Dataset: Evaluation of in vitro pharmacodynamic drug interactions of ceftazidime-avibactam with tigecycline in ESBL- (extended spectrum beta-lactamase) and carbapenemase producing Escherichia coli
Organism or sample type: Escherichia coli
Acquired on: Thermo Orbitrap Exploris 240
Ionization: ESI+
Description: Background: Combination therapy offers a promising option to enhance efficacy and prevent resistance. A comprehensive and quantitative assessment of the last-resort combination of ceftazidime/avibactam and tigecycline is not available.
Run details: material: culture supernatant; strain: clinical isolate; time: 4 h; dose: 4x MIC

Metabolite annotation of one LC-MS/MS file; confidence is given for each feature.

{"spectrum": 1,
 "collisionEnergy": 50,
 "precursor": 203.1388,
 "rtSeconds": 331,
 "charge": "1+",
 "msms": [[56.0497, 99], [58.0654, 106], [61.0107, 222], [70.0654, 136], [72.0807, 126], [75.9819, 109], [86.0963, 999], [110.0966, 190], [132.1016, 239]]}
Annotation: The ion is C9H19N2O3+. Likely class: Carboxylic acids and derivatives. Estimated probability 1.00.
Peak assignments: 132.1016 = C6H14NO2+; 110.0966 = C7H12N+; 86.0963 = C5H12N+; 72.0807 = C4H10N+; 70.0654 = C4H8N+; 58.0654 = C3H8N+; 56.0497 = C3H6N+

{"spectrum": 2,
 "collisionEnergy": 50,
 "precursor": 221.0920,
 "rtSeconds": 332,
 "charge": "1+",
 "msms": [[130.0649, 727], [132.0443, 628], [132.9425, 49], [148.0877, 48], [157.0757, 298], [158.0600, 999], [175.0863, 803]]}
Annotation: Ion C11H13N2O3+, likely [M+H]+ of C11H12N2O3; structure open. Estimated probability 0.95.
Peak assignments: 175.0863 = C10H11N2O+; 158.0600 = C10H8NO+; 157.0757 = C10H9N2+; 132.0443 = C8H6NO+; 130.0649 = C9H8N+
Possible structures for C11H12N2O3 [M+H]+ (probability): Oxindolylalanine, NC(CC1C(=O)Nc2ccccc21)C(=O)O, p=37%; O=C(O)C1CC2c3ccccc3NOC2N1, p=4%; 2-(3-amino-2-oxo-3,4-dihydro-1H-quinolin-4-yl)acetic acid, NC1C(=O)Nc2ccccc2C1CC(=O)O, p=4%; O=C(O)C1CC2(O)c3ccccc3NC2N1, p=3%; something else, p=52%

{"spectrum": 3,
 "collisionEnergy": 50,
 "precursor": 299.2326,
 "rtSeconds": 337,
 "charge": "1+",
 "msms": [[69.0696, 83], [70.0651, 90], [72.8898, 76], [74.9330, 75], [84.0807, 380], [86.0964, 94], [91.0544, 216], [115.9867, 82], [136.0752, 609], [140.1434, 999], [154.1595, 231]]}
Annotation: Ion C16H31N2O3+, likely [M+H]+ of C16H30N2O3; structure open. Likely class: Carboxylic acids and derivatives. Estimated probability 0.90.
Peak assignments: 154.1595 = C10H20N+; 140.1434 = C9H18N+; 136.0752 = C8H10NO+; 91.0544 = C7H7+; 86.0964 = C5H12N+; 84.0807 = C5H10N+; 70.0651 = C4H8N+; 69.0696 = C5H9+
Possible structures for C16H30N2O3 [M+H]+ (probability): CC(C)CC(NC(=O)C(C(C)C)N1CCCCC1)C(=O)O, p=7%; CCC(C)C(NC(=O)C(C(C)C)N1CCCCC1)C(=O)O (in silico), p=7%; something else, p=86%

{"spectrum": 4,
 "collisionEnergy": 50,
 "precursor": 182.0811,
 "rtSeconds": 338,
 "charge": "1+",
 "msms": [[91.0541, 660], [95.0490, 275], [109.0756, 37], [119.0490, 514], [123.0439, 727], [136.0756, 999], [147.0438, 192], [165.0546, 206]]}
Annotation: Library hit: Tyrosine; C9H11NO3; [M+H]+; NC(Cc1ccc(O)cc1)C(=O)O. Class: Organic acids and derivatives / Carboxylic acids and derivatives.
Peak assignments: 165.0546 = C9H9O3+; 147.0438 = C9H7O2+; 136.0756 = C8H10NO+; 123.0439 = C7H7O2+; 119.0490 = C8H7O+; 95.0490 = C6H7O+; 91.0541 = C7H7+

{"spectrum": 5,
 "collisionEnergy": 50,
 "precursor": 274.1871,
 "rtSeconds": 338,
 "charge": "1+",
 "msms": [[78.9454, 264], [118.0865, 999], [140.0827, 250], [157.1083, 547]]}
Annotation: The ion is C11H24N5O3+. Another ion of the same compound would help confirm this. Estimated probability 0.91.
Peak assignments: 157.1083 = C6H13N4O+; 140.0827 = C6H10N3O+; 118.0865 = C5H12NO2+

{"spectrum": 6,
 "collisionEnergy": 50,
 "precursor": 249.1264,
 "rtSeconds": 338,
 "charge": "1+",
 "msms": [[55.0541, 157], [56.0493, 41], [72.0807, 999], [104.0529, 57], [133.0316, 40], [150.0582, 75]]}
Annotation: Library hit: CSCCC(NC(=O)C(N)C(C)C)C(=O)O; C10H20N2O3S; [M+H]+. Compound class: Organic acids and derivatives > Carboxylic acids and derivatives.
Peak assignments: 150.0582 = C5H12NO2S+ (piece *NC(CCSC)C(=O)O); 133.0316 = C5H9O2S+ (piece *C(CCSC)C(=O)O); 104.0529 = C4H10NS+; 72.0807 = C4H10N+ valine immonium; 56.0493 = C3H6N+; 55.0541 = C4H7+

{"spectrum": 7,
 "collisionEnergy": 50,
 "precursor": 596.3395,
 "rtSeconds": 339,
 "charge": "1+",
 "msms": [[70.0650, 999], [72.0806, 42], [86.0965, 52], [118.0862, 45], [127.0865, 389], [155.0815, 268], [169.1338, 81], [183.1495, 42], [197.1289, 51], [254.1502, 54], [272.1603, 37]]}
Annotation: The ion is C27H46N7O8+. Likely class: Polypeptides. Estimated probability 0.93.
Peak assignments: 254.1502 = C12H20N3O3+; 197.1289 = C10H17N2O2+; 183.1495 = C10H19N2O+; 169.1338 = C9H17N2O+; 155.0815 = C7H11N2O2+; 127.0865 = C6H11N2O+; 118.0862 = C5H12NO2+; 86.0965 = C5H12N+; 72.0806 = C4H10N+; 70.0650 = C4H8N+

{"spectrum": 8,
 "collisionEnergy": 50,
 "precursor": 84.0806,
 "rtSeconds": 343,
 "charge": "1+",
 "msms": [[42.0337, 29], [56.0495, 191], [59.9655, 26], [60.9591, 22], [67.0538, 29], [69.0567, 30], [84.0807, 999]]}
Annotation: The ion is C5H10N+. May be an in-source fragment. Estimated probability 1.00.
Peak assignments: 84.0807 = precursor; 67.0538 = C5H7+; 56.0495 = C3H6N+; 42.0337 = C2H4N+

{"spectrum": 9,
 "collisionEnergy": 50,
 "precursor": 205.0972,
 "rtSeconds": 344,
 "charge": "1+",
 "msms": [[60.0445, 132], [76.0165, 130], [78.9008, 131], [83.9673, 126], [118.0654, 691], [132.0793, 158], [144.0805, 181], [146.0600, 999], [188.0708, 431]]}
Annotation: Level 3: C11H12N2O2 | [M+H]+ | Tryptophan or isomer | c12ccccc1c(CC(N)C(=O)O)c[nH]2.
Peak assignments: 188.0708 = C11H10NO2+; 146.0600 = C9H8NO+; 144.0805 = C10H10N+; 118.0654 = C8H8N+

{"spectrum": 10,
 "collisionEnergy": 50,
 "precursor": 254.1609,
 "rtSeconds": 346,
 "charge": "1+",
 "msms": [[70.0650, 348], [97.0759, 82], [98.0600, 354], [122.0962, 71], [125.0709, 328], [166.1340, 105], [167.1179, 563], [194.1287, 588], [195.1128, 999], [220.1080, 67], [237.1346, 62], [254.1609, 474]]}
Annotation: The ion is C11H20N5O2+. Likely class: Carboxylic acids and derivatives. Estimated probability 1.00.
Peak assignments: 254.1609 = precursor; 237.1346 = C11H17N4O2+; 195.1128 = C10H15N2O2+; 194.1287 = C10H16N3O+; 167.1179 = C9H15N2O+; 166.1340 = C9H16N3+; 125.0709 = C6H9N2O+; 122.0962 = C8H12N+; 98.0600 = C5H8NO+; 97.0759 = C5H9N2+; 70.0650 = C4H8N+

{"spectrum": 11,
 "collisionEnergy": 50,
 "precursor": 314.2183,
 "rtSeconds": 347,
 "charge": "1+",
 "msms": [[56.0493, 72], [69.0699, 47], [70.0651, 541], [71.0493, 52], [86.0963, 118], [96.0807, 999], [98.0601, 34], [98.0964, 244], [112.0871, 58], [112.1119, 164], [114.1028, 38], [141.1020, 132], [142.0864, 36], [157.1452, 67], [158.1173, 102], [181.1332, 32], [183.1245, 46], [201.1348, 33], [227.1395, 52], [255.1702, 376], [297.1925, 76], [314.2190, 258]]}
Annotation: Best ion formula, uncertain: C14H28N5O3+. Estimated probability 0.87.
Peak assignments: 314.2190 = precursor; 297.1925 = C14H25N4O3+; 255.1702 = C13H23N2O3+; 227.1395 = C11H19N2O3+; 183.1245 = C8H15N4O+; 158.1173 = C8H16NO2+; 157.1452 = C7H17N4+; 141.1020 = C7H13N2O+; 112.1119 = C7H14N+; 112.0871 = C5H10N3+; 98.0964 = C6H12N+; 96.0807 = C6H10N+; 86.0963 = C5H12N+; 71.0493 = C4H7O+; 70.0651 = C4H8N+; 69.0699 = C5H9+; 56.0493 = C3H6N+

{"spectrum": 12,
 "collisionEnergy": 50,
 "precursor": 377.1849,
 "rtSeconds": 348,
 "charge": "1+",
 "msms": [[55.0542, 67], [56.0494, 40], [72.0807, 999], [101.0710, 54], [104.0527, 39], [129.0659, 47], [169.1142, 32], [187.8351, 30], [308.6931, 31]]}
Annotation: Ion C15H29N4O5S+, likely [M+H]+ of C15H28N4O5S; structure open. Estimated probability 0.97.
Peak assignments: 129.0659 = C5H9N2O2+; 101.0710 = C4H9N2O+; 72.0807 = C4H10N+; 56.0494 = C3H6N+; 55.0542 = C4H7+

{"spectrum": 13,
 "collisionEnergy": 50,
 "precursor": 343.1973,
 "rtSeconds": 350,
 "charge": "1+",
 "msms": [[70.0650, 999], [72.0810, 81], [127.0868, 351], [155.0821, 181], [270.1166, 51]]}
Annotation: Ion C15H27N4O5+, likely [M+H]+ of C15H26N4O5; structure open. Estimated probability 0.94.
Peak assignments: 155.0821 = C7H11N2O2+; 127.0868 = C6H11N2O+; 72.0810 = C4H10N+; 70.0650 = C4H8N+

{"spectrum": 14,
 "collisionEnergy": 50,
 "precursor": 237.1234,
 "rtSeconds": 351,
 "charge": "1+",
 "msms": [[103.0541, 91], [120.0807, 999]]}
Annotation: Ion C12H17N2O3+, likely [M+H]+ of C12H16N2O3; structure open. Likely class: Carboxylic acids and derivatives. Estimated probability 1.00.
Peak assignments: 120.0807 = C8H10N+; 103.0541 = C8H7+

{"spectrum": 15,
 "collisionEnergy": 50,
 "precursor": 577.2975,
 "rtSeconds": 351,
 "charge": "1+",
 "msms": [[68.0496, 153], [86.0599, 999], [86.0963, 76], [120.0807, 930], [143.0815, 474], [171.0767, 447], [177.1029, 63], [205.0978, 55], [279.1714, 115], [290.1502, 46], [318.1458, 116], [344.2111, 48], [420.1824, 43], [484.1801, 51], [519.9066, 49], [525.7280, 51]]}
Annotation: Ion C27H41N6O8+, likely [M+H]+ of C27H40N6O8; structure open. Likely class: Carboxylic acids and derivatives. Estimated probability 0.99.
Peak assignments: 318.1458 = C18H22O5+•; 290.1502 = C15H20N3O3+; 205.0978 = C11H13N2O2+; 177.1029 = C10H13N2O+; 171.0767 = C7H11N2O3+; 143.0815 = C6H11N2O2+; 120.0807 = C8H10N+; 86.0963 = C5H12N+; 86.0599 = C4H8NO+; 68.0496 = C4H6N+

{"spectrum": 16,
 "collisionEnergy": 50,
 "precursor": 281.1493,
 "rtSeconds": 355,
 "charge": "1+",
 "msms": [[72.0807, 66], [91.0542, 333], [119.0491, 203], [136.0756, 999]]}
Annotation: Neutral formula C14H20N2O4 ([M+H]+); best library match Tyrosyl-Valine, SMILES CC(C)C(NC(=O)C(N)Cc1ccc(O)cc1)C(=O)O.
Peak assignments: 136.0756 = C8H10NO+ tyrosine immonium; 119.0491 = C8H7O+; 91.0542 = C7H7+ benzyl/tropylium; 72.0807 = C4H10N+ valine immonium

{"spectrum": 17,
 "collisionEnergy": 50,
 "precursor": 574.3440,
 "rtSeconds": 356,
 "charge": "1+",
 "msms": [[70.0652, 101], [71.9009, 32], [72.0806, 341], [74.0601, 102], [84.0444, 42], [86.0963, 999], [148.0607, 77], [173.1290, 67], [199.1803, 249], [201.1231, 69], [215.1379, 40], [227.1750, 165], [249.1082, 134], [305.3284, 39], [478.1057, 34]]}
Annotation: Ion C26H48N5O9+, likely [M+H]+ of C26H47N5O9; structure open. Estimated probability 0.99.
Peak assignments: 249.1082 = C9H17N2O6+; 227.1750 = C12H23N2O2+; 201.1231 = C9H17N2O3+; 199.1803 = C11H23N2O+; 173.1290 = C8H17N2O2+; 148.0607 = C5H10NO4+; 86.0963 = C5H12N+; 84.0444 = C4H6NO+; 74.0601 = C3H8NO+; 72.0806 = C4H10N+; 70.0652 = C4H8N+

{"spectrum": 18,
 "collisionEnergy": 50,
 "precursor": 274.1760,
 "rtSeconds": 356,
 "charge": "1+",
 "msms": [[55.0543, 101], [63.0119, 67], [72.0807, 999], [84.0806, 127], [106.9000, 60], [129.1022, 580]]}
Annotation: Ion C12H24N3O4+, likely [M+H]+ of C12H23N3O4; structure open. Estimated probability 0.98.
Peak assignments: 129.1022 = C6H13N2O+; 84.0806 = C5H10N+; 72.0807 = C4H10N+; 55.0543 = C4H7+

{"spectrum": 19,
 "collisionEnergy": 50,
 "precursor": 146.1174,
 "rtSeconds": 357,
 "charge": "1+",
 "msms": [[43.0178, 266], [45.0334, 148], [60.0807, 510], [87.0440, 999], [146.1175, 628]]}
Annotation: The ion is C7H16NO2+. Estimated probability 1.00.
Peak assignments: 146.1175 = precursor; 87.0440 = C4H7O2+; 60.0807 = C3H10N+; 45.0334 = C2H5O+; 43.0178 = C2H3O+

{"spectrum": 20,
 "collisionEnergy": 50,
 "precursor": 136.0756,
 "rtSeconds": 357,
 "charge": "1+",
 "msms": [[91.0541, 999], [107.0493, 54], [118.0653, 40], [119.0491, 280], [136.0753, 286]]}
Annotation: The ion is C8H10NO+. May be an in-source fragment. Estimated probability 1.00.
Peak assignments: 136.0753 = precursor; 119.0491 = C8H7O+; 118.0653 = C8H8N+; 107.0493 = C7H7O+; 91.0541 = C7H7+
